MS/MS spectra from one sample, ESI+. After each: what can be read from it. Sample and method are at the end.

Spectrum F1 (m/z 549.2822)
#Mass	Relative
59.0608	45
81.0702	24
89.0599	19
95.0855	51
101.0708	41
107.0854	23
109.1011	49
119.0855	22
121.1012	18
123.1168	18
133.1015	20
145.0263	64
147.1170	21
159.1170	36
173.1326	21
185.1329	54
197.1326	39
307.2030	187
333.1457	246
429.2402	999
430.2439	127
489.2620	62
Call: Likely formula C31H42O7 ([M+Na]+, ion C31H42NaO7+). Retention 290 s.

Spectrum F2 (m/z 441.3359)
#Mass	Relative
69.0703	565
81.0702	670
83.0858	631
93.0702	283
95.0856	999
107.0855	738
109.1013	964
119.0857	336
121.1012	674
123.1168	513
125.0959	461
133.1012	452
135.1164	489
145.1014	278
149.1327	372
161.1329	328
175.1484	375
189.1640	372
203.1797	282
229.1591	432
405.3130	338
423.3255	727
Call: Fragments: 109.1013 C8H13+, 95.0856 C7H11+. Level 3: related to the [M+H-2H2O]+ ion of Obeticholic acid, CCC1C(O)C2C3CCC(C(C)CCC(=O)O)C3(C)CCC2C2(C)CCC(O)CC12, with +C3H4O (+56.0262 Da). That gives C29H45O3+. The formula is firmer than the structure. Retention 291 s.

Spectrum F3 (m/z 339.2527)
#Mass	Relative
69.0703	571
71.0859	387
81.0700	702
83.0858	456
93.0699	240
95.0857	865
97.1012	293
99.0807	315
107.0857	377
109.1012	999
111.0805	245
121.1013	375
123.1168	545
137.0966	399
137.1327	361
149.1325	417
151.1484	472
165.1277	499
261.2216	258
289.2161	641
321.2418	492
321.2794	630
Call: Fragments: 289.2161 C19H29O2+, 109.1012 C8H13+, 95.0857 C7H11+, 81.0700 C6H9+. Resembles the [M+H-H2O]+ spectrum of FA 18:1;O methyl ester (m/z 295.2632); the precursor differs by +CO2. Ion formula C20H35O4+. Treat the relationship as a lead only. Retention 294 s.

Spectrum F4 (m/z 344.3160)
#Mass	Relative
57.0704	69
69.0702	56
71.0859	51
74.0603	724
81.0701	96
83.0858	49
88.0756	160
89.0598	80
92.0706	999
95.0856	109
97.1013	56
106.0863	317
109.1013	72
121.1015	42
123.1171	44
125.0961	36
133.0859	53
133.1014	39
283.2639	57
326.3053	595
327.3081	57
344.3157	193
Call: Fragments: 92.0706 C3H10NO2+, 74.0603 C3H8NO+. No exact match. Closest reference: Thr-C17:0, CCCCCCCCCCCCCCCCC(=O)NC(C(=O)O)C(C)O ([M+H]+ 372.3108), shifted by -27.9949 (-CO). Likely C20H41NO3, observed as [M+H]+. The scaffold is a hypothesis. Retention 294 s.

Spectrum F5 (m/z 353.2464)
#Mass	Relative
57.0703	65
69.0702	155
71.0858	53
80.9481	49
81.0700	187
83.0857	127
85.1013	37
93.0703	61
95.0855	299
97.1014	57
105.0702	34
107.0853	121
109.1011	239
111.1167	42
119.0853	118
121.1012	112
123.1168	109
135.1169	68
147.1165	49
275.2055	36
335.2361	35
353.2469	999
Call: The ion is C24H33O2+. Retention 297 s.

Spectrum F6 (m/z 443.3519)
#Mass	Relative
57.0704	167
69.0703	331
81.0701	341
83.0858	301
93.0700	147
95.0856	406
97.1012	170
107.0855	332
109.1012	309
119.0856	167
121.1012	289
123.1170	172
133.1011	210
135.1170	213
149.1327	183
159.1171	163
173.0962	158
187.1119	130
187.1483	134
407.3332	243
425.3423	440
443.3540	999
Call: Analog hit: Protopanaxatriol | CC(C)=CCCC(C)(O)C1CCC2(C)C1C(O)CC1C3(C)CCC(O)C(C)(C)C3C(O)CC12C | [M+H-2H2O]+ | delta +1.9793 | +O -CH2. That gives C29H47O3+. Treat the relationship as a lead only. Retention 303 s.

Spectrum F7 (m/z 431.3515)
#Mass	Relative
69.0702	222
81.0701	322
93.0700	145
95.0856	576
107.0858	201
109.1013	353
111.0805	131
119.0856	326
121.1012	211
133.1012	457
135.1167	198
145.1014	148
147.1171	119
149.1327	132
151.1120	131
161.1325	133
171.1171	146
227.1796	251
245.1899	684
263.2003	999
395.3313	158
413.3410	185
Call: Fragments: 263.2003 C17H27O2+, 245.1899 C17H25O+. The ion is C28H47O3+. Retention 311 s.

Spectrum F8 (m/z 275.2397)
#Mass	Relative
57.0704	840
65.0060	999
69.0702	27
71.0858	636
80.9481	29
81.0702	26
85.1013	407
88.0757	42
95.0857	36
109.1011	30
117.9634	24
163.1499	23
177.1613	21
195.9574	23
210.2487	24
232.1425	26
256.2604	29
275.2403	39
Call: Likely formula C16H34OS ([M+H]+, ion C16H35OS+). Retention 311 s.
Chance of each structure for C16H34OS [M+H]+: 1-methylsulfinylpentadecane, CCCCCCCCCCCCCCCS(C)=O 36%; none of these 64%

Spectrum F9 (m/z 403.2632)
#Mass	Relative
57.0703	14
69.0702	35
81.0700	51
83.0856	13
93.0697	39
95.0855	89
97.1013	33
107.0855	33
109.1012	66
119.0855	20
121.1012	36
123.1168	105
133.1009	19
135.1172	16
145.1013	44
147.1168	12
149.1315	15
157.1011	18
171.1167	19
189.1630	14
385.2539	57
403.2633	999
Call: Tentative composition C28H35O2+. Retention 316 s.

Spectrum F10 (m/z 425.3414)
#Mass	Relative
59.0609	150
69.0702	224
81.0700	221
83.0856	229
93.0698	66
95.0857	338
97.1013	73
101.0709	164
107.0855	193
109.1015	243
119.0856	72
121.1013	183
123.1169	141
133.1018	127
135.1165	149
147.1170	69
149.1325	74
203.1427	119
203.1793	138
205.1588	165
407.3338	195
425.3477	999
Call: No confident match or formula. Retention 319 s.

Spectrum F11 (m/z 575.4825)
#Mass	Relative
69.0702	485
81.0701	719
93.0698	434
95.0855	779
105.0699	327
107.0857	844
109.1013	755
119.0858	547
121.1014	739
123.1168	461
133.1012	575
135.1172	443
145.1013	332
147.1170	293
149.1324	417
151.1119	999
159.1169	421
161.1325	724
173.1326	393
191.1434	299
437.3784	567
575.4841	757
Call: Precursor ion composition C40H63O2+; no structure assigned. Retention 320 s.

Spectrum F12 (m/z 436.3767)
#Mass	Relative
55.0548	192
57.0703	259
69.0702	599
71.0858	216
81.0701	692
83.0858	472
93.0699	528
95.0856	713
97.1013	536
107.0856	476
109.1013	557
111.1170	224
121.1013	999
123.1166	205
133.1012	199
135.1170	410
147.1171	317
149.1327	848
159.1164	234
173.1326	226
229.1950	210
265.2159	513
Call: The ion is C27H50NO3+. Retention 324 s.

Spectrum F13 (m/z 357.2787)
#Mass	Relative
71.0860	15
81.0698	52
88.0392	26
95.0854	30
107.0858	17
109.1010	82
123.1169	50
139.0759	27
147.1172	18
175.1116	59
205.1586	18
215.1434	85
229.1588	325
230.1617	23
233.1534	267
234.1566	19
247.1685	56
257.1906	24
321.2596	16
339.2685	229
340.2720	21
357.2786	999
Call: The ion is C24H37O2+. Retention 329 s.

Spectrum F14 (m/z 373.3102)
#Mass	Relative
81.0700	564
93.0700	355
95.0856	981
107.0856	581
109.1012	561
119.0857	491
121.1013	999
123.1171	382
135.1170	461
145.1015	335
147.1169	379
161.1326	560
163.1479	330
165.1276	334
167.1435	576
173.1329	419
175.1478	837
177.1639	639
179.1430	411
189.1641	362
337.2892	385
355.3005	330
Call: Peaks explained: 177.1639 C13H21+, 175.1478 C13H19+, 167.1435 C11H19O+, 121.1013 C9H13+, 107.0856 C8H11+, 95.0856 C7H11+. The ion is C25H41O2+. Class: Prenol lipids. Retention 330 s.

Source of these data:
Source given for the study: environmental samples
Acquired on: Q Exactive
Preparation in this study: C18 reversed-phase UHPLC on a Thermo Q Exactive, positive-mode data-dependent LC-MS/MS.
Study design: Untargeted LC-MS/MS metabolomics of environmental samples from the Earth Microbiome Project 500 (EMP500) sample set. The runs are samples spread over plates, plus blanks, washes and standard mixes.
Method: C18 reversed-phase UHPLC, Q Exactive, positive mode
Project: EMP 500 Metabolomics
